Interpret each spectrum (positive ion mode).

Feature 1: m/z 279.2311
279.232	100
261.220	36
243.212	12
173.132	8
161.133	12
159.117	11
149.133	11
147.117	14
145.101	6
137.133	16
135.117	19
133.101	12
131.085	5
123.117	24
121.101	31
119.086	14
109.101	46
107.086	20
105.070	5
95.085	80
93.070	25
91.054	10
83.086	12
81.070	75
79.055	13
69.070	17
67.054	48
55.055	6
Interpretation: Composition C18H31O2+; not identified further. Likely class: Fatty Acyls. RT 4.3 min.
Peaks:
- 55.055 = C4H7+
- 67.054 = C5H7+
- 69.070 = C5H9+
- 79.055 = C6H7+
- 81.070 = C6H9+
- 83.086 = C6H11+
- 91.054 = C7H7+
- 93.070 = C7H9+
- 95.085 = C7H11+
- 105.070 = C8H9+
- 107.086 = C8H11+
- 109.101 = C8H13+
- 119.086 = C9H11+
- 121.101 = C9H13+
- 123.117 = C9H15+
- 131.085 = C10H11+
- 133.101 = C10H13+
- 135.117 = C10H15+
- 137.133 = C10H17+
- 145.101 = C11H13+
- 147.117 = C11H15+
- 149.133 = C11H17+
- 161.133 = C12H17+
- 261.220 = C18H29O+ (H2O lost)
- 279.232 = C18H31O2+ (precursor)

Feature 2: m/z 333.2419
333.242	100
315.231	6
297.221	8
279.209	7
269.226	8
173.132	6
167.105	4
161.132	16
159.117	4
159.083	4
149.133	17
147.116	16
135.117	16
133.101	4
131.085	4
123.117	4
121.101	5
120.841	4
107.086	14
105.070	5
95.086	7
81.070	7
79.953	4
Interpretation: Composition C21H33O3+; not identified further. RT 4.4 min.
Peaks:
- 81.070 = C6H9+
- 95.086 = C7H11+
- 105.070 = C8H9+
- 107.086 = C8H11+
- 121.101 = C9H13+
- 123.117 = C9H15+
- 131.085 = C10H11+
- 133.101 = C10H13+
- 135.117 = C10H15+
- 147.116 = C11H15+
- 149.133 = C11H17+
- 159.117 = C12H15+
- 161.132 = C12H17+
- 173.132 = C13H17+
- 269.226 = C20H29+ (CH2O2 + H2O lost)
- 297.221 = C21H29O+ (2 H2O lost)
- 315.231 = C21H31O2+ (H2O lost)
- 333.242 = C21H33O3+ (precursor)

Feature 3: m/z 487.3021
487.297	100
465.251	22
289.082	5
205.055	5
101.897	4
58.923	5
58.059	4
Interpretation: Unassigned. RT 4.6 min.

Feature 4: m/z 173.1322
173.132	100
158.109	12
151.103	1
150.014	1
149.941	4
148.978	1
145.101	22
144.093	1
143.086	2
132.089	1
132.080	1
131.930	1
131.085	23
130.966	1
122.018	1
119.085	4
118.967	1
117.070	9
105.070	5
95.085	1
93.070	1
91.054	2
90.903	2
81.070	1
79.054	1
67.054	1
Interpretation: Composition C13H17+; not identified further. RT 4.7 min.
Chance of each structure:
- 0.10 4,6,7-trimethyl-1,2,3,4-tetrahydronaphthalen-1-ol, Cc1cc2c(cc1C)C(O)CCC2C as [M+H-H2O]+
- 0.04 2,2,4,7-tetramethyl-1,3-dihydroinden-1-ol, Cc1ccc(C)c2c1CC(C)(C)C2O as [M+H-H2O]+
- 0.03 1,1,6-Trimethyl-1,2-dihydronaphthalene, Cc1ccc2c(c1)C=CCC2(C)C as [M+H]+
- 0.83 none of these
Peaks:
- 67.054 = C5H7+
- 79.054 = C6H7+ (C7H10 lost)
- 81.070 = C6H9+ (C7H8 lost)
- 91.054 = C7H7+ (C6H10 lost)
- 93.070 = C7H9+ (C6H8 lost)
- 105.070 = C8H9+ (C5H8 lost)
- 117.070 = C9H9+ (C4H8 lost)
- 119.085 = C9H11+ (C4H6 lost)
- 131.085 = C10H11+ (C3H6 lost)
- 143.086 = C11H11+ (C2H6 lost)
- 145.101 = C11H13+ (C2H4 lost)
- 158.109 = C12H14+•
- 173.132 = C13H17+ (precursor)

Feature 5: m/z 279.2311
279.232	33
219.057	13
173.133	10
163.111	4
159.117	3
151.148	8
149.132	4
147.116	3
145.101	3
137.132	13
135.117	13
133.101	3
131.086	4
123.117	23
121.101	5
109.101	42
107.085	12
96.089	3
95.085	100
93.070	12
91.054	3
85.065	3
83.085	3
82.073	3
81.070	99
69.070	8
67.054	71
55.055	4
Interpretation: Composition C18H31O2+; not identified further. RT 4.8 min.
Peaks:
- 67.054 = C5H7+
- 69.070 = C5H9+
- 81.070 = C6H9+
- 93.070 = C7H9+
- 95.085 = C7H11+
- 107.085 = C8H11+
- 109.101 = C8H13+
- 121.101 = C9H13+
- 123.117 = C9H15+
- 135.117 = C10H15+
- 137.132 = C10H17+
- 149.132 = C11H17+
- 151.148 = C11H19+
- 163.111 = C11H15O+
- 279.232 = C18H31O2+ (precursor)

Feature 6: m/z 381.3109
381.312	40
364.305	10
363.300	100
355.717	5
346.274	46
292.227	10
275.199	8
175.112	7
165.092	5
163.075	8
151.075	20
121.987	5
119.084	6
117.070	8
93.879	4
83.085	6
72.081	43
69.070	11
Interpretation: Ion C22H41N2O3+, likely [M+H]+ of C22H40N2O3; structure open. RT 4.9 min.
Peaks:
- 69.070 = C5H9+
- 72.081 = C4H10N+
- 83.085 = C6H11+
- 117.070 = C9H9+
- 151.075 = C9H11O2+
- 163.075 = C10H11O2+
- 165.092 = C10H13O2+
- 175.112 = C12H15O+
- 292.227 = C18H30NO2+ (C4H11NO lost)
- 346.274 = C22H36NO2+ (H2O + NH3 lost)
- 363.300 = C22H39N2O2+ (H2O lost)
- 381.312 = C22H41N2O3+ (precursor)

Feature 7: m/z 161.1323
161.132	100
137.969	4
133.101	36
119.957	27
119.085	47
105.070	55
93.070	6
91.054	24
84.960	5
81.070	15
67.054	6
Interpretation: Composition C12H17+; not identified further. RT 5.0 min.
Peaks:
- 67.054 = C5H7+ (C7H10 lost)
- 81.070 = C6H9+ (C6H8 lost)
- 91.054 = C7H7+ (C5H10 lost)
- 93.070 = C7H9+ (C5H8 lost)
- 105.070 = C8H9+ (C4H8 lost)
- 119.085 = C9H11+ (C3H6 lost)
- 133.101 = C10H13+ (C2H4 lost)
- 161.132 = C12H17+ (precursor)

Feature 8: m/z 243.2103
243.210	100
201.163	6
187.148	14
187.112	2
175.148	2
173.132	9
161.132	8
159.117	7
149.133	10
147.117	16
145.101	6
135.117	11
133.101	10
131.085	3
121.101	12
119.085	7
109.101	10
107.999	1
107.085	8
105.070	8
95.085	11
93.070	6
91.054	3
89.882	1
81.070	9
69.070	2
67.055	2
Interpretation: Composition C18H27+; not identified further. RT 5.3 min.
Peaks:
- 67.055 = C5H7+
- 69.070 = C5H9+
- 81.070 = C6H9+
- 91.054 = C7H7+
- 93.070 = C7H9+
- 95.085 = C7H11+
- 105.070 = C8H9+
- 107.085 = C8H11+
- 109.101 = C8H13+
- 119.085 = C9H11+
- 121.101 = C9H13+
- 131.085 = C10H11+
- 133.101 = C10H13+
- 135.117 = C10H15+
- 145.101 = C11H13+ (C7H14 lost)
- 147.117 = C11H15+ (C7H12 lost)
- 149.133 = C11H17+ (C7H10 lost)
- 159.117 = C12H15+ (C6H12 lost)
- 161.132 = C12H17+ (C6H10 lost)
- 173.132 = C13H17+ (C5H10 lost)
- 175.148 = C13H19+ (C5H8 lost)
- 187.148 = C14H19+ (C4H8 lost)
- 201.163 = C15H21+ (C3H6 lost)
- 243.210 = C18H27+ (precursor)

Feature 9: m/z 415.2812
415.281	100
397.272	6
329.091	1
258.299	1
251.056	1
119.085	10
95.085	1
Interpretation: Ion C24H40NaO4+, likely [M+Na]+ of C24H40O4; structure open. RT 5.3 min.
Peaks:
- 95.085 = C7H11+
- 119.085 = C9H11+
- 397.272 = C24H38NaO3+ (H2O lost)
- 415.281 = C24H40NaO4+ (precursor)

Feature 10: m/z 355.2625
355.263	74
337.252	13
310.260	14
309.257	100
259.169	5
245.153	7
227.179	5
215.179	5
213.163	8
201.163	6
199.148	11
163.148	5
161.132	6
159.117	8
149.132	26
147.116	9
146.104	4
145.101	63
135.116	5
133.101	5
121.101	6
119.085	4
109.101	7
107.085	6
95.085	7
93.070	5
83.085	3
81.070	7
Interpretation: Composition C24H35O2+; not identified further. Likely class: Steroids and steroid derivatives. Possibly formed in the source. RT 5.4 min.
Peaks:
- 81.070 = C6H9+
- 93.070 = C7H9+
- 95.085 = C7H11+
- 107.085 = C8H11+
- 109.101 = C8H13+
- 121.101 = C9H13+
- 133.101 = C10H13+
- 135.116 = C10H15+
- 145.101 = C11H13+
- 147.116 = C11H15+
- 149.132 = C11H17+
- 159.117 = C12H15+
- 161.132 = C12H17+
- 163.148 = C12H19+
- 199.148 = C15H19+
- 201.163 = C15H21+
- 213.163 = C16H21+
- 215.179 = C16H23+
- 227.179 = C17H23+
- 245.153 = C16H21O2+
- 259.169 = C17H23O2+ (C7H12 lost)
- 309.257 = C23H33+ (CH2O2 lost)
- 337.252 = C24H33O+ (H2O lost)
- 355.263 = C24H35O2+ (precursor)

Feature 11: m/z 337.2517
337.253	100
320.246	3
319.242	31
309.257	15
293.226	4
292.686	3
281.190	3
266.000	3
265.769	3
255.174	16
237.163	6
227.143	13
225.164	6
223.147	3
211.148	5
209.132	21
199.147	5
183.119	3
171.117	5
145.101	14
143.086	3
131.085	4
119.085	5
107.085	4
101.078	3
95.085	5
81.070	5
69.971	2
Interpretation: Composition C24H33O+; not identified further. RT 5.4 min.
Peaks:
- 81.070 = C6H9+
- 95.085 = C7H11+
- 107.085 = C8H11+
- 119.085 = C9H11+
- 131.085 = C10H11+
- 143.086 = C11H11+
- 145.101 = C11H13+
- 171.117 = C13H15+
- 199.147 = C15H19+
- 209.132 = C16H17+
- 211.148 = C16H19+
- 223.147 = C17H19+
- 225.164 = C17H21+
- 227.143 = C16H19O+
- 237.163 = C18H21+
- 255.174 = C18H23O+ (C6H10 lost)
- 281.190 = C20H25O+ (C4H8 lost)
- 293.226 = C22H29+ (C2H4O lost)
- 309.257 = C23H33+ (CO lost)
- 319.242 = C24H31+ (H2O lost)
- 337.253 = C24H33O+ (precursor)

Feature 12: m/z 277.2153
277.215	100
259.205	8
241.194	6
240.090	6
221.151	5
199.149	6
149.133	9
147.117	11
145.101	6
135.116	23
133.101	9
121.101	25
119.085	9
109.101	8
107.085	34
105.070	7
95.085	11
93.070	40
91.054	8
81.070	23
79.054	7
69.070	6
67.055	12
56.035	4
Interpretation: Composition C18H29O2+; not identified further. RT 5.5 min.
Peaks:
- 67.055 = C5H7+
- 69.070 = C5H9+
- 79.054 = C6H7+
- 81.070 = C6H9+
- 91.054 = C7H7+
- 93.070 = C7H9+
- 95.085 = C7H11+
- 105.070 = C8H9+
- 107.085 = C8H11+
- 109.101 = C8H13+
- 119.085 = C9H11+
- 121.101 = C9H13+
- 133.101 = C10H13+
- 135.116 = C10H15+
- 145.101 = C11H13+
- 147.117 = C11H15+
- 149.133 = C11H17+
- 241.194 = C18H25+ (2 H2O lost)
- 259.205 = C18H27O+ (H2O lost)
- 277.215 = C18H29O2+ (precursor)

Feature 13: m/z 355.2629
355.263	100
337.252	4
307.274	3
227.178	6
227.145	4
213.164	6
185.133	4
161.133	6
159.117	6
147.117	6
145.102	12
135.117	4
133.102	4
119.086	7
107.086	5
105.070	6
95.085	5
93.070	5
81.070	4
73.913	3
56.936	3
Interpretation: Composition C24H35O2+; not identified further. RT 5.6 min.
Chance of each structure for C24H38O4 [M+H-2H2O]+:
- 0.09 Apocholic acid, CC(CCC(=O)O)C1CCC2=C3CCC4CC(O)CCC4(C)C3CC(O)C21C
- 0.06 7alpha,12alpha-Dihydroxy-5beta-chol-3-en-24-oic Acid, CC(CCC(=O)O)C1CCC2C3C(O)CC4C=CCCC4(C)C3CC(O)C12C
- 0.04 CC(CCC(=O)O)=C1CCC2C3C(O)CC4CC(O)CCC4(C)C3CCC12C
- 0.81 none of these
Peaks:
- 81.070 = C6H9+
- 93.070 = C7H9+
- 95.085 = C7H11+
- 105.070 = C8H9+
- 107.086 = C8H11+
- 119.086 = C9H11+
- 133.102 = C10H13+
- 135.117 = C10H15+
- 145.102 = C11H13+
- 147.117 = C11H15+
- 159.117 = C12H15+
- 185.133 = C14H17+
- 213.164 = C16H21+
- 227.178 = C17H23+
- 337.252 = C24H33O+ (H2O lost)
- 355.263 = C24H35O2+ (precursor)

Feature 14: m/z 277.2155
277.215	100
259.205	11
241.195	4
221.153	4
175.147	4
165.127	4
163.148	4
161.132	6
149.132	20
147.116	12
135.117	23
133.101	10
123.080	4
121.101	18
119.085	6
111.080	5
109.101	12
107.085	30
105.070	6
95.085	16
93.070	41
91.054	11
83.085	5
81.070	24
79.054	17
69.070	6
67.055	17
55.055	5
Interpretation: Composition C18H29O2+; not identified further. RT 5.6 min.
Peaks:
- 55.055 = C4H7+
- 67.055 = C5H7+
- 69.070 = C5H9+
- 79.054 = C6H7+
- 81.070 = C6H9+
- 83.085 = C6H11+
- 91.054 = C7H7+
- 93.070 = C7H9+
- 95.085 = C7H11+
- 105.070 = C8H9+
- 107.085 = C8H11+
- 109.101 = C8H13+
- 111.080 = C7H11O+
- 119.085 = C9H11+
- 121.101 = C9H13+
- 123.080 = C8H11O+
- 133.101 = C10H13+
- 135.117 = C10H15+
- 147.116 = C11H15+
- 149.132 = C11H17+
- 161.132 = C12H17+
- 163.148 = C12H19+
- 165.127 = C11H17O+
- 175.147 = C13H19+
- 221.153 = C14H21O2+ (C4H8 lost)
- 241.195 = C18H25+ (2 H2O lost)
- 259.205 = C18H27O+ (H2O lost)
- 277.215 = C18H29O2+ (precursor)

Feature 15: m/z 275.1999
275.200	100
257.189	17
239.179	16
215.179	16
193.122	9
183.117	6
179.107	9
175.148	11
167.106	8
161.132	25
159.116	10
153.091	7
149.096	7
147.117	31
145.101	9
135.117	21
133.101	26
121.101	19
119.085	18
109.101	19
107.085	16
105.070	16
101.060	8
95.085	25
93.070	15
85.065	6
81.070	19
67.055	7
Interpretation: Composition C18H27O2+; not identified further. Likely class: Fatty Acyls. RT 5.7 min.
Peaks:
- 67.055 = C5H7+
- 81.070 = C6H9+
- 85.065 = C5H9O+
- 93.070 = C7H9+
- 95.085 = C7H11+
- 101.060 = C5H9O2+
- 105.070 = C8H9+
- 107.085 = C8H11+
- 109.101 = C8H13+
- 119.085 = C9H11+
- 121.101 = C9H13+
- 133.101 = C10H13+
- 135.117 = C10H15+
- 145.101 = C11H13+
- 147.117 = C11H15+
- 149.096 = C10H13O+
- 153.091 = C9H13O2+
- 159.116 = C12H15+
- 161.132 = C12H17+
- 167.106 = C10H15O2+
- 175.148 = C13H19+
- 179.107 = C11H15O2+ (C7H12 lost)
- 193.122 = C12H17O2+ (C6H10 lost)
- 215.179 = C16H23+ (C2H4O2 lost)
- 239.179 = C18H23+ (2 H2O lost)
- 257.189 = C18H25O+ (H2O lost)
- 275.200 = C18H27O2+ (precursor)

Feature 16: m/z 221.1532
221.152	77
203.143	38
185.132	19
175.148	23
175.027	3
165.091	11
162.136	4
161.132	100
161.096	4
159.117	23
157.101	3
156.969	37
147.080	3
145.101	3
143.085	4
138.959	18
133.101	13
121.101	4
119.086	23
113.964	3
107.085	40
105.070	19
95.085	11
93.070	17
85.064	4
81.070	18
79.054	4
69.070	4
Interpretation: Composition C14H21O2+; not identified further. RT 5.8 min.
Peaks:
- 69.070 = C5H9+
- 79.054 = C6H7+
- 81.070 = C6H9+
- 93.070 = C7H9+
- 95.085 = C7H11+
- 105.070 = C8H9+
- 107.085 = C8H11+
- 119.086 = C9H11+
- 121.101 = C9H13+
- 133.101 = C10H13+ (C4H8O2 lost)
- 159.117 = C12H15+ (C2H6O2 lost)
- 161.096 = C11H13O+ (C3H8O lost)
- 161.132 = C12H17+ (C2H4O2 lost)
- 165.091 = C10H13O2+ (C4H8 lost)
- 175.148 = C13H19+ (CH2O2 lost)
- 185.132 = C14H17+ (2 H2O lost)
- 203.143 = C14H19O+ (H2O lost)
- 221.152 = C14H21O2+ (precursor)

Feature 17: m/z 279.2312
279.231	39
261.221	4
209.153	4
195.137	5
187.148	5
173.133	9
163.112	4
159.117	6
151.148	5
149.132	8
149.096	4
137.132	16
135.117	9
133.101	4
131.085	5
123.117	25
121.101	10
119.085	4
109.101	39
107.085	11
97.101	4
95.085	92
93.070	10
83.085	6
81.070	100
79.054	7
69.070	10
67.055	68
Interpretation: Composition C18H31O2+; not identified further. RT 6.3 min.
Peaks:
- 67.055 = C5H7+
- 69.070 = C5H9+
- 79.054 = C6H7+
- 81.070 = C6H9+
- 83.085 = C6H11+
- 93.070 = C7H9+
- 95.085 = C7H11+
- 107.085 = C8H11+
- 109.101 = C8H13+
- 119.085 = C9H11+
- 121.101 = C9H13+
- 123.117 = C9H15+
- 131.085 = C10H11+
- 133.101 = C10H13+
- 135.117 = C10H15+
- 137.132 = C10H17+
- 149.096 = C10H13O+
- 149.132 = C11H17+
- 151.148 = C11H19+
- 195.137 = C12H19O2+ (C6H12 lost)
- 261.221 = C18H29O+ (H2O lost)
- 279.231 = C18H31O2+ (precursor)

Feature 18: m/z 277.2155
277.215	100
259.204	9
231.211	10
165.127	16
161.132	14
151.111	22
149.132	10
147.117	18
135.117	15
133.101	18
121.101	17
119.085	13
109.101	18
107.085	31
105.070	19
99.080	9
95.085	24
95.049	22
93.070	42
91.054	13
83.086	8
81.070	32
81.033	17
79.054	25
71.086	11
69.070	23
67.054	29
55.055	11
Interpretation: Composition C18H29O2+; not identified further. RT 6.6 min.
Peaks:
- 55.055 = C4H7+
- 67.054 = C5H7+
- 69.070 = C5H9+
- 71.086 = C5H11+
- 79.054 = C6H7+
- 81.033 = C5H5O+
- 81.070 = C6H9+
- 83.086 = C6H11+
- 91.054 = C7H7+
- 93.070 = C7H9+
- 95.049 = C6H7O+
- 95.085 = C7H11+
- 99.080 = C6H11O+
- 105.070 = C8H9+
- 107.085 = C8H11+
- 109.101 = C8H13+
- 119.085 = C9H11+
- 121.101 = C9H13+
- 133.101 = C10H13+
- 135.117 = C10H15+
- 147.117 = C11H15+
- 149.132 = C11H17+
- 151.111 = C10H15O+
- 161.132 = C12H17+
- 165.127 = C11H17O+
- 231.211 = C17H27+ (CH2O2 lost)
- 277.215 = C18H29O2+ (precursor)

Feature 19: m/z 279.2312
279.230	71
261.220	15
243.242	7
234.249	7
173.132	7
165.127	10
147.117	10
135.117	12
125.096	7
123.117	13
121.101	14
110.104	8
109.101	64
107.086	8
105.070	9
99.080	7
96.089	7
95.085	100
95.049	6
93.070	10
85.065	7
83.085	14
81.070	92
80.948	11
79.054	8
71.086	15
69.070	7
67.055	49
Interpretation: Composition C18H31O2+; not identified further. RT 6.8 min.
Peaks:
- 67.055 = C5H7+
- 69.070 = C5H9+
- 71.086 = C5H11+
- 79.054 = C6H7+
- 81.070 = C6H9+
- 83.085 = C6H11+
- 85.065 = C5H9O+
- 93.070 = C7H9+
- 95.049 = C6H7O+
- 95.085 = C7H11+
- 99.080 = C6H11O+
- 105.070 = C8H9+
- 107.086 = C8H11+
- 109.101 = C8H13+
- 121.101 = C9H13+
- 123.117 = C9H15+
- 125.096 = C8H13O+
- 135.117 = C10H15+
- 147.117 = C11H15+
- 165.127 = C11H17O+
- 261.220 = C18H29O+ (H2O lost)
- 279.230 = C18H31O2+ (precursor)

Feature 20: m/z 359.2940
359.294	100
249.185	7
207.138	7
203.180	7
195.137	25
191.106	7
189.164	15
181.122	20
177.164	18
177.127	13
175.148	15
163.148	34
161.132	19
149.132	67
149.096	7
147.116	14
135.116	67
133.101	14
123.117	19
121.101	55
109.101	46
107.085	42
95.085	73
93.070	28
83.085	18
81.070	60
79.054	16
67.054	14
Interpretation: Putatively Lithocholic acid (C24H40O3, [M+H-H2O]+): CC(CCC(=O)O)C1CCC2C3CCC4CC(O)CCC4(C)C3CCC12C. RT 6.8 min.
Peaks:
- 67.054 = C5H7+
- 79.054 = C6H7+
- 81.070 = C6H9+
- 83.085 = C6H11+
- 93.070 = C7H9+
- 95.085 = C7H11+
- 107.085 = C8H11+
- 109.101 = C8H13+
- 121.101 = C9H13+
- 123.117 = C9H15+
- 133.101 = C10H13+
- 135.116 = C10H15+
- 147.116 = C11H15+
- 149.096 = C10H13O+
- 149.132 = C11H17+
- 161.132 = C12H17+
- 163.148 = C12H19+
- 175.148 = C13H19+
- 177.127 = C12H17O+
- 177.164 = C13H21+
- 181.122 = C11H17O2+
- 189.164 = C14H21+
- 195.137 = C12H19O2+
- 203.180 = C15H23+
- 207.138 = C13H19O2+
- 249.185 = C16H25O2+
- 359.294 = C24H39O2+ (precursor)

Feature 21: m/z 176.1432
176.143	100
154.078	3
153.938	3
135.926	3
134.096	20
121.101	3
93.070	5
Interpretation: Composition C12H18N+; not identified further. RT 6.9 min.
Peaks:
- 93.070 = C7H9+ (C5H9N lost)
- 121.101 = C9H13+ (C3H5N lost)
- 134.096 = C9H12N+ (C3H6 lost)
- 176.143 = C12H18N+ (precursor)

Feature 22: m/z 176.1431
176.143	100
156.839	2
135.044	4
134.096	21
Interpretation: Composition C12H18N+; not identified further. RT 7.3 min.
Peaks:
- 134.096 = C9H12N+ (C3H6 lost)
- 176.143 = C12H18N+ (precursor)

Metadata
Organism: Rattus
Acquired on: Q Exactive
Preparation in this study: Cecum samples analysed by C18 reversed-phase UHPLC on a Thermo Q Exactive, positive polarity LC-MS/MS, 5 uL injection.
Material: cecum
Method: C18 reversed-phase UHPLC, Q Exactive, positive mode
Title: SEED - Rat Cecum
